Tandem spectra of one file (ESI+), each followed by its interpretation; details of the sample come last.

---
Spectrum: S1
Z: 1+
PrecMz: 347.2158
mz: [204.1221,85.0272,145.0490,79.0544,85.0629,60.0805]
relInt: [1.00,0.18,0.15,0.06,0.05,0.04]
annotation: ["C9H18NO4+",null,"C6H9O4+","C6H7+",null,null]
Result: Ion formula C16H31N2O6+; adduct and structure open. Eluted at 15.1 min.

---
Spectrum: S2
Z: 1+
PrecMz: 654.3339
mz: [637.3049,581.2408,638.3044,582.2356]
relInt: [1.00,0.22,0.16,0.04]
annotation: ["C29H49O15+ (NH3 lost)","C25H41O15+ (C4H11N lost)","C28H48NO15+ (CH4 lost)",null]
Result: Ion C29H52NO15+; neutral C29H48O15, RDBE 6; structure open. Eluted at 102.1 min.

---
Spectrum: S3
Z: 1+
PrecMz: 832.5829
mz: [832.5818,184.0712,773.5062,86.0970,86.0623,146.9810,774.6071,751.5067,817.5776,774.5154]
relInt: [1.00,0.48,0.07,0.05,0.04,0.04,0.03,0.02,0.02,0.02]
annotation: ["C46H84NNaO8P+ (precursor)",null,"C43H75NaO8P+ (C3H9N lost)","C5H12N+",null,"C2H5NaO4P+",null,null,null,null]
Result: Ion formula C46H84NNaO8P+; adduct and structure open. Likely class: Glycerophospholipids. This ion alone may not settle the call. Eluted at 2.7 min.

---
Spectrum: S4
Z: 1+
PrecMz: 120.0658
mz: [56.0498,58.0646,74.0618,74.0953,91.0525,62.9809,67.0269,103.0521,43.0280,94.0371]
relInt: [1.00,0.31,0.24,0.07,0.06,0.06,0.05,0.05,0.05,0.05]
annotation: ["C3H6N+ (CH2O2 + H2O lost)","C3H8N+ (CH2O3 lost)",null,null,null,null,null,null,null,null]
Result: Ion C4H10NO3+, likely [M+H]+ of C4H9NO3; structure open. Likely class: Carboxylic acids and derivatives. Eluted at 29.6 min.
Possible structures for C4H9NO3 [M+H]+ (probability): threonine, CC(O)C(N)C(=O)O (0.17); not listed (0.83)

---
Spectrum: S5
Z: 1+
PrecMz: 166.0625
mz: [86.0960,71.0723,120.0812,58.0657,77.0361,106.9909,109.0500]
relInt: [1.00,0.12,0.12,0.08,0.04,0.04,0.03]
annotation: ["C5H12N+ (HPO3 lost)",null,null,"C3H8N+",null,null,null]
Result: Ion formula C5H13NO3P+; adduct and structure open. This ion alone may not settle the call. Eluted at 34.8 min.

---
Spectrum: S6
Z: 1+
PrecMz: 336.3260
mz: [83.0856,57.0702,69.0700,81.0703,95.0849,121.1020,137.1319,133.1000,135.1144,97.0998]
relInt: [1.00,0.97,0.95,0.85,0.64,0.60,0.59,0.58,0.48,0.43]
annotation: ["C6H11+","C4H9+","C5H9+","C6H9+","C7H11+",null,"C10H17+","C10H13+",null,null]
Result: Ion formula C22H42NO+; adduct and structure open. Eluted at 106.0 min.

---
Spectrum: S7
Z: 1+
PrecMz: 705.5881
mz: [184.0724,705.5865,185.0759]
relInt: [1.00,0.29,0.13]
annotation: ["C5H15NO4P+","C39H82N2O6P+ (precursor)",null]
Result: Lipid SM 34:0;O2 (C39H81N2O6P, [M+H]+); chains and positions are not fixed. Eluted at 9.2 min.

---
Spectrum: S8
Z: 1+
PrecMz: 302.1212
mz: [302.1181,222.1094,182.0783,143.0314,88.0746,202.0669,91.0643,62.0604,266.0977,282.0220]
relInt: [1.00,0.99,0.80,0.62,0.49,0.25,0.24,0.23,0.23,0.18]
annotation: ["C11H21NNaO7+ (precursor)","C10H17NNaO3+ (CH4O4 lost)","C7H13NNaO3+","C4H8NaO4+",null,null,null,"C2H8NO+",null,null]
Result: Ion C11H21NNaO7+, likely [M+Na]+ of C11H21NO7; structure open. Eluted at 29.4 min.
Possible structures for C11H21NO7 [M+Na]+ (probability): CC(C)C(NC(C=O)C(O)C(O)C(O)CO)C(=O)O (0.13); not listed (0.87)

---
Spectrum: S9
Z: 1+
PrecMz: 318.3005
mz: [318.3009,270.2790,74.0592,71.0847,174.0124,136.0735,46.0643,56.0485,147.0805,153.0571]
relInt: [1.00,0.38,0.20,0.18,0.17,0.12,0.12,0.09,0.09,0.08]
annotation: ["C18H40NO3+ (precursor)","C17H36NO+ (CH4O2 lost)","C3H8NO+","C5H11+",null,null,"C2H8N+","C3H6N+",null,null]
Result: Ion formula C18H40NO3+; adduct and structure open. Eluted at 110.6 min.
Possible structures for C18H36O3 [M+NH4]+ (probability): 2-hydroxyoctadecanoate, CCCCCCCCCCCCCCCCC(O)C(=O)O (0.13); 10(S)-Hydroxyoctadecanoic acid, CCCCCCCCC(O)CCCCCCCCC(=O)O (0.07); 8-hydroxyoctadecanoic acid, CCCCCCCCCCC(O)CCCCCCC(=O)O (0.03); not listed (0.77)

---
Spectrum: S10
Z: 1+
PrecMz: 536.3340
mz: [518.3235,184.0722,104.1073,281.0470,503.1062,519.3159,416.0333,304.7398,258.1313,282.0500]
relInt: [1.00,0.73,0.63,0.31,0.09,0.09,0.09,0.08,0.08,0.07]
annotation: ["C26H49NO7P+ (H2O lost)","C5H15NO4P+","C5H14NO+",null,null,null,null,null,null,null]
Result: Best ion formula, uncertain: C26H51NO8P+. Likely class: Glycerophospholipids. Eluted at 14.2 min.

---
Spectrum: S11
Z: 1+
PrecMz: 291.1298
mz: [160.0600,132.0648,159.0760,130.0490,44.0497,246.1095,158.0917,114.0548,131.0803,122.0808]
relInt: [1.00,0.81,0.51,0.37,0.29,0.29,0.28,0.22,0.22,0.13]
annotation: ["C6H10NO4+","C5H10NO3+","C6H11N2O3+","C5H8NO3+","C2H6N+",null,"C6H12N3O2+","C5H8NO2+",null,"C4H12NO3+"]
Result: Ion C10H19N4O6+, likely [M+H]+ of C10H18N4O6; structure open. Likely class: Carboxylic acids and derivatives. Eluted at 58.3 min.
Possible structures for C10H18N4O6 [M+H]+ (probability): NC(=O)CN(CCN(CC(=O)O)CC(=O)O)CC(N)=O (0.50); NC(=O)CN(CCN(CC(N)=O)CC(=O)O)CC(=O)O (0.15); NC(=O)CN(CCN(CNC=O)CC(=O)O)COC=O (0.04); not listed (0.31)

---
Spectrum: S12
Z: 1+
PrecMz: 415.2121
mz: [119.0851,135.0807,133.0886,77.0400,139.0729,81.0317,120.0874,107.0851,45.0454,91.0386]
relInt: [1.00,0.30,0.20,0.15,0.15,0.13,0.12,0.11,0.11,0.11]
annotation: ["C9H11+","C9H11O+",null,null,null,null,null,"C8H11+",null,"C3H7O3+"]
Result: Ion formula C24H31O6+; adduct and structure open. Eluted at 49.1 min.
Possible structures for C24H30O6 [M+H]+ (probability): Austinoneol, C=C1C2(C)CC3=C(C)C4(C=CC(=O)OC4(C)C)CCC3(C)C1(C(=O)OC)C(=O)C2O (0.13); CCc1ccc(C2OC3COC(c4ccc(CC)cc4)OC3C(C(O)CO)O2)cc1 (0.04); not listed (0.83)

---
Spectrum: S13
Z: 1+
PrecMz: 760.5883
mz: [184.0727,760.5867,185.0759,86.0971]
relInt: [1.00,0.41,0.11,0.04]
annotation: ["C5H15NO4P+","C42H83NO8P+ (precursor)",null,null]
Result: Lipid PC 34:1 (C42H82NO8P, [M+H]+); chains and positions are not fixed. Eluted at 6.7 min.

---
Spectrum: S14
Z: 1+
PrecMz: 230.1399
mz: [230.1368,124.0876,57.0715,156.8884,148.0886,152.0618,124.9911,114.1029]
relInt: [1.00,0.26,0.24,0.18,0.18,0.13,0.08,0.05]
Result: Unknown. Eluted at 70.3 min.

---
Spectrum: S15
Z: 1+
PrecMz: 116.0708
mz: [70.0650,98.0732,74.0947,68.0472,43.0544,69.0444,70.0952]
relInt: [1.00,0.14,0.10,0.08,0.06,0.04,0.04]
annotation: ["C4H8N+ pyrrolinium (proline/pyrrolidine immonium)",null,null,null,"C3H7+ (C2H3NO2 lost)",null,null]
Result: Proline, O=C(O)C1CCCN1; C5H9NO2, [M+H]+. No standard was run. Likely class: Carboxylic acids and derivatives. Eluted at 45.2 min.
Possible structures for C5H9NO2 [M+H]+ (probability): Proline, O=C(O)C1CCCN1 (0.91); not listed (0.09)

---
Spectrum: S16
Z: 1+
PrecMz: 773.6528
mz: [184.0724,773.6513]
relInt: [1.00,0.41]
annotation: ["C5H15NO4P+","C44H90N2O6P+ (precursor)"]
Result: Lipid SM 39:1;O2 (C44H89N2O6P, [M+H]+); chains and positions are not fixed. Eluted at 9.8 min.

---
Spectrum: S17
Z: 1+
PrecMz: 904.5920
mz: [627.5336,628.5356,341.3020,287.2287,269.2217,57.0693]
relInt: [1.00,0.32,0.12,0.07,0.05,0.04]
annotation: ["C41H71O4+",null,null,null,null,null]
Result: Level 3: PI 38:4 | C47H83O13P | [M+NH4]+. Eluted at 15.8 min.

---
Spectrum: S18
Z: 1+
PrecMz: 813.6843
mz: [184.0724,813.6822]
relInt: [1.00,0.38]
annotation: ["C5H15NO4P+","C47H94N2O6P+ (precursor)"]
Result: Ion C47H94N2O6P+, likely [M+H]+ of C47H93N2O6P; structure open. Likely class: Sphingolipids. Eluted at 10.4 min.

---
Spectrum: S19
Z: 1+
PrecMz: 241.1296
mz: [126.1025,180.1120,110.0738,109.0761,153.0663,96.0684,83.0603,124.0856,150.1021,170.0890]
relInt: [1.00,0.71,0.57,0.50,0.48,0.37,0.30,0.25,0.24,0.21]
annotation: ["C6H12N3+","C9H14N3O+ (CH3NO2 lost)",null,"C6H9N2+","C7H9N2O2+ (C3H8N2O lost)",null,"C4H7N2+",null,"C8H12N3+ (C2H5NO3 lost)",null]
Result: Ion formula C10H17N4O3+; adduct and structure open. Eluted at 47.3 min.

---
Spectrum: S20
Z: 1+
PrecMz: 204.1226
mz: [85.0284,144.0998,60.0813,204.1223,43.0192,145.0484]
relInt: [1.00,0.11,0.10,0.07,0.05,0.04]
annotation: ["C4H5O2+",null,"C3H10N+","C9H18NO4+ (precursor)",null,null]
Result: Ion formula C9H18NO4+; adduct and structure open. Likely class: Carboxylic acids and derivatives. Eluted at 14.5 min.

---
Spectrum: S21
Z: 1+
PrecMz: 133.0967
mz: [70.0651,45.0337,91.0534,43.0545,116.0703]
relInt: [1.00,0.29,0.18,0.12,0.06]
annotation: ["C4H8N+ (CH5NO2 lost)","C2H5O+ (C3H8N2O lost)",null,"C3H7+ (C2H6N2O2 lost)","C5H10NO2+ (NH3 lost)"]
Result: Ion C5H13N2O2+, likely [M+H]+ of C5H12N2O2; structure open. Likely class: Carboxylic acids and derivatives. Eluted at 47.7 min.
Possible structures for C5H12N2O2 [M+H]+ (probability): Ornithine, NCCCC(N)C(=O)O (0.16); 2-(2-aminoethylamino)propanoic acid, CC(NCCN)C(=O)O (0.14); 2-(1-aminoethylamino)propanoic acid, CC(N)NC(C)C(=O)O (0.09); not listed (0.61)

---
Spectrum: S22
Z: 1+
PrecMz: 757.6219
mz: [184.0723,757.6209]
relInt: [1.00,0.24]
annotation: ["C5H15NO4P+","C43H86N2O6P+ (precursor)"]
Result: Level 3: SM 38:2;O2 | C43H85N2O6P | [M+H]+. Eluted at 9.4 min.

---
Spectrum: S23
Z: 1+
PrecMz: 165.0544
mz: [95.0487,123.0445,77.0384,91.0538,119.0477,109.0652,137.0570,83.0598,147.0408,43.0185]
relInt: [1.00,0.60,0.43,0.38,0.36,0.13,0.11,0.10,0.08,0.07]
annotation: ["C6H7O+ (C3H2O2 lost)","C7H7O2+ (C2H2O lost)","C6H5+ (C3H4O3 lost)","C7H7+ (C2H2O3 lost)",null,"C7H9O+ (C2O2 lost)",null,null,null,"C2H3O+"]
Result: Ion formula C9H9O3+; adduct and structure open. Eluted at 24.8 min.

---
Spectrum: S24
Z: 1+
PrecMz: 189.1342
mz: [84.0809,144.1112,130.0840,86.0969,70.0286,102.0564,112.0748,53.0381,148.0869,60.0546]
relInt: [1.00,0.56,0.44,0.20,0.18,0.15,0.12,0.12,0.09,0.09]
annotation: ["C5H10N+",null,null,"C5H12N+","C3H4NO+",null,"C6H10NO+ (CH7N3O lost)","C4H5+",null,null]
Result: Ion formula C7H17N4O2+; adduct and structure open. Likely class: Carboxylic acids and derivatives. Eluted at 43.3 min.

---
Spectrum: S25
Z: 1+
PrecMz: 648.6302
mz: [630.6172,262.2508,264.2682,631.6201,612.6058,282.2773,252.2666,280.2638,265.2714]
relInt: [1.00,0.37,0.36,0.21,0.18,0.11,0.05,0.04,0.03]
annotation: ["C42H80NO2+ (H2O lost)",null,"C18H34N+",null,"C42H78NO+ (2 H2O lost)","C18H36NO+",null,null,null]
Result: Cer 42:2;O2, C42H81NO3, [M+H]+; ceramide by its class-specific fragments. Eluted at 1.0 min.

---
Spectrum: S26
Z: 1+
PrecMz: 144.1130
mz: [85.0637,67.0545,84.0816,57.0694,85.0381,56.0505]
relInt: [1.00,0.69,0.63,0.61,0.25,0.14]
annotation: [null,"C5H7+ (CH7N3O lost)","C5H10N+ (CH4N2O lost)","C4H9+ (C2H5N3O lost)",null,null]
Result: Ion C6H14N3O+, likely [M+H]+ of C6H13N3O; structure open. Eluted at 43.6 min.

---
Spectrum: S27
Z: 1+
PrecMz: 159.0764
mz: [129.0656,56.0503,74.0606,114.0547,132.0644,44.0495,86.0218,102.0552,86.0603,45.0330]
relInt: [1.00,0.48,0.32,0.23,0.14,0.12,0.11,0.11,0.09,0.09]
annotation: ["C5H9N2O2+ (CH2O lost)","C3H6N+","C3H8NO+ (C3H3NO2 lost)","C5H8NO2+ (CH3NO lost)","C5H10NO3+ (HCN lost)","C2H6N+",null,"C4H8NO2+ (C2H3NO lost)","C4H8NO+ (C2H3NO2 lost)","C2H5O+"]
Result: Ion C6H11N2O3+, likely [M+H]+ of C6H10N2O3; structure open. Eluted at 60.0 min.

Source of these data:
Organism or sample type: Homo sapiens
Mass spectrometer: 6545 Q-TOF LC/MS
Study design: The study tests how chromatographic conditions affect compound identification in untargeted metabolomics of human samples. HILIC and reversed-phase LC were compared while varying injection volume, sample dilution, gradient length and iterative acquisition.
Dose: 8 uL injection
Study: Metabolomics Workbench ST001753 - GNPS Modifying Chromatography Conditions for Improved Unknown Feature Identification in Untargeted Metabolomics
